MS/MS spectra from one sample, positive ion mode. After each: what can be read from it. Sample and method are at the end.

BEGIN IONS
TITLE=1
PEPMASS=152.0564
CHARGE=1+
51.021 22
53.013 100 C2HN2+ (loss of C3H5N3O)
53.038 19
53.994 7
54.019 12
56.964 34
57.015 3
65.012 55 C3HN2+ (loss of C2H5N3O)
66.021 14
66.040 14
67.931 7
68.024 100
69.018 10
78.005 22
79.042 3
80.019 3
109.043 10
END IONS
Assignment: The ion is C5H6N5O+. Estimated probability 0.99. Eluted at 25 s.

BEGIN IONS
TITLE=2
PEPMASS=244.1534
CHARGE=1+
51.023 25 C4H3+
53.038 12 C4H5+
55.054 100 C4H7+
56.055 8
60.041 7
68.060 4
72.042 16
81.049 6
82.061 7
91.051 13
96.042 23
100.917 8
104.971 14
107.051 6
115.054 5 C9H7+
119.032 10 C4H7O4+
END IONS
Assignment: The ion is C12H22NO4+. Estimated probability 0.94. Eluted at 30 s.

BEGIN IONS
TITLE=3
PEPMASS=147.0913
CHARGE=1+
50.014 21
51.023 100 C4H3+ (loss of C5H8N2)
52.016 5
52.028 19
53.037 11 C4H5+ (loss of C5H6N2)
62.011 4
63.024 5 C5H3+ (loss of C4H8N2)
64.029 5
65.038 4 C5H5+ (loss of C4H6N2)
66.046 5
75.024 3
77.038 62 C6H5+ (loss of C3H6N2)
78.035 10
78.044 7
79.036 3
80.050 3
89.040 8 C7H5+ (loss of C2H6N2)
102.036 5
104.045 13
105.040 3
116.046 3
131.058 5
END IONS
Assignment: The ion is C9H11N2+. Estimated probability 1.00. Eluted at 53 s.

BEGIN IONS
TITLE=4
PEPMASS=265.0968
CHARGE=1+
77.038 13 C6H5+
78.031 10
90.044 8
113.039 27 C9H5+
114.039 23
115.053 11 C9H7+
127.055 9 C10H7+
140.049 100 C10H6N+
141.047 13
151.054 22 C12H7+
153.060 9
154.063 9 C11H8N+
166.058 7
177.054 9
178.065 12 C13H8N+ (loss of C3H5NO2)
179.066 16
204.062 7
205.073 50 C14H9N2+ (loss of C2H4O2)
206.082 36
217.075 16 C15H9N2+ (loss of CH4O2)
218.082 16
219.087 12
END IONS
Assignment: C16H13N2O2+; most likely C16H12N2O2 as [M+H]+. No structure assigned. Estimated probability 0.96. Eluted at 74 s.
Candidates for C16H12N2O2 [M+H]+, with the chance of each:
  0.22 Perlolyrine, OCc1ccc(-c2nccc3c2[nH]c2ccccc23)o1
  0.07 2-(1H-indolizino[8,7-b]indol-2-yl)acetic acid, O=C(O)CC1=Cn2ccc3c4ccccc4nc-3c2C1
  0.03 [2-(9H-pyrido[3,4-b]indol-1-yl)furan-3-yl]methanol, OCc1ccoc1-c1nccc2c1[nH]c1ccccc12
  0.68 none of these

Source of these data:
Sample origin: Antarctic bacteria
MS platform: Agilent QTOF
Study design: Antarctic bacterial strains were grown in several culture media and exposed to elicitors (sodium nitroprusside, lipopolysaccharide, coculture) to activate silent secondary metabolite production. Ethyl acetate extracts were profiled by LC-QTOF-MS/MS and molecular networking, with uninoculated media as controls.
Medium: M2
Data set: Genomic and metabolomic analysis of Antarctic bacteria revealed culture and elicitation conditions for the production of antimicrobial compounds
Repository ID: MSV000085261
